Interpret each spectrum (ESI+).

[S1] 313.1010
(70.065, 0.03)(C4H8N+) (84.081, 0.04)(C5H10N+) (125.107, 0.05)(C7H13N2+) (126.091, 0.03)(C7H12NO+) (128.107, 0.05)(C7H14NO+) (152.032, 0.07)(C5H7NNaO3+) (170.042, 0.14)(C5H9NNaO4+) (184.058, 0.29)(C6H11NNaO4+) (255.135, 0.03) (267.170, 0.07) (283.117, 0.04) (295.093, 0.03) (295.167, 0.03) (313.101, 1.00)(precursor)
Assignment: Likely formula C11H18N2O7 ([M+Na]+, ion C11H18N2NaO7+). Class: Carboxylic acids and derivatives. Retention 2.3 min.

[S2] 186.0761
(55.054, 0.08)(C4H7+) (60.045, 0.76)(C2H6NO+) (82.065, 0.54)(C5H8N+) (83.049, 0.29)(C5H7O+) (97.029, 0.19)(C5H5O2+ (loss of C3H7NO2)) (98.060, 0.95)(C5H8NO+ (loss of C3H4O3)) (110.060, 0.14)(C6H8NO+ (loss of C2H4O3)) (126.055, 1.00)(C6H8NO2+ (loss of C2H4O2)) (127.039, 0.34)(C6H7O3+ (loss of C2H5NO)) (138.055, 0.12)(C7H8NO2+ (loss of CH4O2)) (140.070, 0.26)(C7H10NO2+ (loss of CH2O2)) (144.066, 0.72)(C6H10NO3+ (loss of C2H2O)) (168.065, 0.18)(C8H10NO3+ (loss of H2O)) (186.076, 0.15)(precursor)
Assignment: The ion is C8H12NO4+. Retention 2.4 min.

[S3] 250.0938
(58.065, 0.09)(C3H8N+) (98.097, 0.03) (136.062, 1.00)(C5H6N5+) (145.064, 0.04) (147.081, 0.06) (156.138, 0.09) (163.075, 0.08) (174.149, 0.20) (191.070, 0.26)(C9H9N3O2+•) (197.080, 0.03) (206.153, 0.05) (215.092, 0.04) (232.137, 0.03) (250.092, 0.29)(precursor)
Assignment: Likely formula C10H11N5O3 ([M+H]+, ion C10H12N5O3+). Retention 2.4 min.

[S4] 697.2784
(84.045, 0.17)(C4H6NO+) (116.071, 0.07)(C5H10NO2+) (126.055, 0.54)(C6H8NO2+) (138.055, 1.00)(C7H8NO2+) (144.066, 0.22)(C6H10NO3+) (148.060, 0.48)(C5H10NO4+) (168.065, 0.39)(C8H10NO3+) (186.076, 0.33)(C8H12NO4+) (204.087, 0.88)(C8H14NO5+) (222.098, 0.17)(C8H16NO6+) (291.119, 0.17) (301.138, 0.08)(C13H21N2O6+) (329.135, 0.22) (476.187, 0.17)(C19H30N3O11+)
Assignment: Likely formula C27H44N4O17 ([M+H]+, ion C27H45N4O17+). Retention 2.4 min.
Possible structures for C27H44N4O17 [M+H]+ (probability): (NAG)(NAM)-Ae, CC(=O)NC1C(OC2C(CO)OC(O)C(NC(C)=O)C2OC(C)C(=O)NC(C)C(=O)NC(CCC(=O)O)C(=O)O)OC(CO)C(O)C1O: 0.36 | not listed: 0.64

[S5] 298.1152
(128.107, 0.02) (146.073, 0.15) (152.057, 1.00)(C5H6N5O+) (166.072, 0.17)(C6H8N5O+)
Assignment: The ion is C11H16N5O5+. Retention 2.4 min.

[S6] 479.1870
(84.044, 0.05)(C4H6NO+) (96.044, 0.03) (98.060, 0.05)(C5H8NO+) (109.029, 0.02) (126.055, 0.27)(C6H8NO2+) (138.055, 1.00)(C7H8NO2+) (144.065, 0.22)(C6H10NO3+) (168.065, 0.38)(C8H10NO3+) (186.076, 0.37)(C8H12NO4+) (204.086, 0.61)(C8H14NO5+) (276.108, 0.02)
Assignment: The ion is C19H31N2O12+. Retention 2.4 min.

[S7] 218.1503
(57.057, 0.09) (70.065, 0.45)(C4H8N+) (71.049, 0.15)(C4H7O+) (83.073, 0.15) (84.081, 0.45)(C5H10N+) (87.092, 0.25)(C4H11N2+) (99.104, 1.00) (110.097, 0.10)(C7H12N+) (113.060, 0.13)(C6H9O2+) (115.075, 0.14)(C6H11O2+) (125.107, 0.09)(C7H13N2+ (loss of C2H7NO3)) (126.115, 0.29) (156.113, 0.17)(C7H14N3O+ (loss of C2H6O2)) (218.150, 0.13)(precursor)
Assignment: Ion formula probably C9H20N3O3+. Retention 2.4 min.

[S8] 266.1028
(150.077, 0.14) (174.091, 0.03) (189.078, 0.07) (202.086, 0.03) (220.098, 0.03) (230.082, 0.02) (248.092, 1.00)(C13H14NO4+ (loss of H2O)) (266.102, 0.67)(precursor)
Assignment: The ion is C13H16NO5+. Retention 2.4 min.
Possible structures for C13H15NO5 [M+H]+ (probability): CC12C=CC3(O1)C(C(=O)N1CCCOC13)C2C(=O)O: 0.33 | Pyranterrone F, CCCC=Cc1oc2c(c(=O)c1O)C(=O)NC2CO: 0.07 | not listed: 0.60

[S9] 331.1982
(72.081, 0.10)(C4H10N+) (86.097, 1.00)(C5H12N+) (90.055, 0.06)(C3H8NO2+) (98.984, 0.16) (115.087, 0.09)(C5H11N2O+) (131.118, 0.21)(C6H15N2O+) (200.102, 0.19)(C8H14N3O3+) (201.086, 0.15)(C8H13N2O4+) (218.114, 0.13)(C8H16N3O4+) (225.123, 0.09)(C11H17N2O3+) (242.150, 0.25)(C11H20N3O3+ (loss of C3H7NO2)) (267.132, 0.18) (313.213, 0.05) (331.197, 0.06)(precursor)
Assignment: Likely formula C14H26N4O5 ([M+H]+, ion C14H27N4O5+). Retention 2.4 min.
Possible structures for C14H26N4O5 [M+H]+ (probability): Leu-Gln-Ala, CC(C)CC(N)C(=O)NC(CCC(N)=O)C(=O)NC(C)C(=O)O: 0.16 | Ile-Gln-Ala, CCC(C)C(N)C(=O)NC(CCC(N)=O)C(=O)NC(C)C(=O)O: 0.13 | not listed: 0.71

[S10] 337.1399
(62.060, 0.03)(C2H8NO+) (74.060, 0.01) (126.091, 0.04)(C7H12NO+) (138.055, 0.02) (242.106, 0.03) (260.116, 0.05) (273.124, 0.02) (276.107, 0.02) (278.982, 0.04) (301.118, 0.12)(C16H17N2O4+ (loss of 2 H2O)) (319.129, 0.68)(C16H19N2O5+ (loss of H2O)) (337.140, 1.00)(precursor)
Assignment: Likely formula C16H20N2O6 ([M+H]+, ion C16H21N2O6+). Retention 2.5 min.

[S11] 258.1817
(58.065, 0.03) (96.081, 0.11)(C6H10N+) (100.076, 0.06)(C5H10NO+) (111.044, 0.04)(C6H7O2+) (114.092, 1.00)(C6H12NO+) (128.071, 0.16)(C6H10NO2+) (131.118, 0.09)(C6H15N2O+) (206.117, 0.07) (213.160, 0.02) (224.128, 0.14) (241.155, 0.40)(C12H21N2O3+ (loss of NH3)) (258.181, 0.22)(precursor)
Assignment: Likely formula C12H23N3O3 ([M+H]+, ion C12H24N3O3+). Retention 2.6 min.
Possible structures for C12H23N3O3 [M+H]+ (probability): NC(=O)CCCCCNC(=O)CCCCC(N)=O (in silico): 0.18 | not listed: 0.82

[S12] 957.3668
(84.044, 0.05)(C4H6NO+) (96.045, 0.03) (98.060, 0.03) (126.055, 0.30)(C6H8NO2+) (138.055, 0.87)(C7H8NO2+) (144.065, 0.14)(C6H10NO3+) (168.065, 0.41)(C8H10NO3+) (186.076, 0.38)(C8H12NO4+) (204.086, 1.00)(C8H14NO5+) (222.097, 0.13)(C8H16NO6+) (276.108, 0.13)(C11H18NO7+) (479.186, 0.15) (682.267, 0.03)
Assignment: The ion is C38H61N4O24+. Retention 2.6 min.
Possible structures (probability): CC(=O)NC1C(OC2C(CO)OC(OC3C(CO)OC(OC4C5COC(O5)C(NC(C)=O)C4OC(C)C(=O)O)C(NC(C)=O)C3O)C(NC(C)=O)C2OC(C)C(=O)O)OC(CO)C(O)C1O as [M+H]+: 0.27 | opyranose, CC(=O)NC1C(OC2C(CO)OC(OC3C(CO)OC(OC4C(CO)OC(O)C(NC(C)=O)C4OC(C)C(=O)O)C(NC(C)=O)C3O)C(NC(C)=O)C2OC(C)C(=O)O)OC(CO)C(O)C1O as [M+H-H2O]+: 0.11 | CC(=O)NC1C(O)OC(CO)C(OC2OC(CO)C(OC3OC(CO)C(OC4OC(CO)C(O)C(OC(C)C(=O)O)C4NC(C)=O)C(O)C3NC(C)=O)C(OC(C)C(=O)O)C2NC(C)=O)C1O as [M+H-H2O]+: 0.08 | not listed: 0.54

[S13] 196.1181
(72.937, 0.05) (73.028, 1.00)(C3H5O2+) (89.060, 0.20)(C4H9O2+) (90.063, 0.05) (90.948, 0.03) (113.964, 0.36) (131.974, 0.18) (133.086, 0.04)(C6H13O3+ (loss of CH5NO2)) (150.091, 0.03) (151.097, 0.16)(C6H15O4+ (loss of CH3NO)) (154.086, 0.15) (178.086, 0.06) (179.092, 0.07)(C7H15O5+ (loss of NH3)) (196.122, 0.03)
Assignment: Likely formula C7H14O5 ([M+NH4]+, ion C7H18NO5+). Retention 2.7 min.
Possible structures for C7H14O5 [M+NH4]+ (probability): 2-[2-(2-hydroxyethoxy)ethoxy]ethyl formate, O=COCCOCCOCCO: 0.44 | not listed: 0.56

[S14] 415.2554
(70.065, 1.00)(C4H8N+) (72.081, 0.10)(C4H10N+) (86.097, 0.32)(C5H12N+) (169.133, 0.15)(C9H17N2O+) (183.149, 0.40)(C10H19N2O+) (185.092, 0.06)(C8H13N2O3+) (186.087, 0.08)(C7H12N3O3+) (197.128, 0.23)(C10H17N2O2+) (211.144, 0.24)(C11H19N2O2+) (213.087, 0.18)(C9H13N2O4+) (219.135, 0.06)(C9H19N2O4+) (302.135, 0.36)(C12H20N3O6+) (316.187, 0.22)(C14H26N3O5+ (loss of C5H9NO)) (415.256, 0.17)(precursor)
Assignment: Likely formula C19H34N4O6 ([M+H]+, ion C19H35N4O6+). Retention 2.7 min.

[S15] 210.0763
(59.049, 0.06)(C3H7O+) (89.060, 0.14)(C4H9O2+) (90.063, 0.10) (122.060, 0.11)(C7H8NO+ (loss of C3H4O3)) (134.089, 0.05) (136.075, 0.11)(C8H10NO+ (loss of C2H2O3)) (140.070, 0.14)(C7H10NO2+ (loss of C3H2O2)) (150.055, 0.05)(C8H8NO2+ (loss of C2H4O2)) (154.086, 0.06)(C8H12NO2+ (loss of C2O2)) (164.070, 0.16)(C9H10NO2+ (loss of CH2O2)) (182.081, 0.52)(C9H12NO3+ (loss of CO)) (192.065, 0.43)(C10H10NO3+ (loss of H2O)) (192.101, 0.09) (210.076, 1.00)(precursor)
Assignment: The ion is C10H12NO4+. Retention 2.8 min.

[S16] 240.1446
(71.060, 0.03) (73.028, 1.00)(C3H5O2+) (89.060, 0.71)(C4H9O2+) (90.063, 0.05) (107.071, 0.07)(C4H11O3+) (112.076, 0.07) (126.091, 0.05) (133.086, 0.37)(C6H13O3+) (151.097, 0.06)(C6H15O4+ (loss of C3H7NO2)) (177.112, 0.07)(C8H17O4+ (loss of CH5NO2)) (195.123, 0.83)(C8H19O5+ (loss of CH3NO)) (205.107, 0.07)(C9H17O5+ (loss of H2O + NH3)) (222.111, 0.05) (223.118, 0.25)(C9H19O6+ (loss of NH3))
Assignment: The ion is C9H22NO6+. Class: Carboxylic acids and derivatives. Retention 2.9 min.

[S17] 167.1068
(79.054, 0.18)(C6H7+ (loss of C4H8O2)) (81.070, 0.29)(C6H9+ (loss of C4H6O2)) (84.960, 0.96) (85.065, 0.34)(C5H9O+ (loss of C5H6O)) (93.070, 0.18)(C7H9+ (loss of C3H6O2)) (102.971, 0.19) (107.086, 0.70)(C8H11+ (loss of C2H4O2)) (109.065, 1.00)(C7H9O+ (loss of C3H6O)) (121.101, 0.29)(C9H13+ (loss of CH2O2)) (123.080, 0.27)(C8H11O+ (loss of C2H4O)) (125.096, 0.46)(C8H13O+ (loss of C2H2O)) (131.085, 0.25)(C10H11+ (loss of 2 H2O)) (149.096, 0.38)(C10H13O+ (loss of H2O)) (167.106, 0.81)(precursor)
Assignment: The ion is C10H15O2+. Retention 3.0 min.

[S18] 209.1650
(55.054, 0.12)(C4H7+) (59.049, 0.05)(C3H7O+) (82.065, 0.11)(C5H8N+) (83.086, 0.22)(C6H11+) (84.081, 0.03) (84.960, 0.03) (89.060, 0.04) (100.112, 0.86)(C6H14N+) (103.076, 0.04) (110.060, 0.14)(C6H8NO+ (loss of C6H13N)) (127.087, 0.11)(C6H11N2O+ (loss of C6H10)) (139.086, 0.23)(C7H11N2O+ (loss of C5H10)) (149.096, 0.03) (209.165, 1.00)(precursor)
Assignment: The ion is C12H21N2O+. Retention 3.0 min.

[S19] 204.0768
(119.036, 0.03) (137.047, 0.04) (159.055, 1.00)(C9H7N2O+ (loss of CH3NO)) (176.082, 0.45)(C9H10N3O+ (loss of CO)) (177.066, 0.12)(C9H9N2O2+ (loss of HCN)) (186.055, 0.18) (204.078, 0.06)(precursor)
Assignment: Likely formula C10H9N3O2 ([M+H]+, ion C10H10N3O2+). Retention 3.1 min.

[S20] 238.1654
(87.044, 0.05)(C4H7O2+) (89.060, 0.85)(C4H9O2+) (133.086, 1.00)(C6H13O3+) (179.070, 0.03) (220.099, 0.02) (221.139, 0.59)(C10H21O5+ (loss of NH3)) (238.165, 0.14)(precursor)
Assignment: The ion is C10H24NO5+. Class: Organooxygen compounds. Retention 3.1 min.

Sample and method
Organism listed for the study: Cyanobacteria
MS platform: Q Exactive
Preparation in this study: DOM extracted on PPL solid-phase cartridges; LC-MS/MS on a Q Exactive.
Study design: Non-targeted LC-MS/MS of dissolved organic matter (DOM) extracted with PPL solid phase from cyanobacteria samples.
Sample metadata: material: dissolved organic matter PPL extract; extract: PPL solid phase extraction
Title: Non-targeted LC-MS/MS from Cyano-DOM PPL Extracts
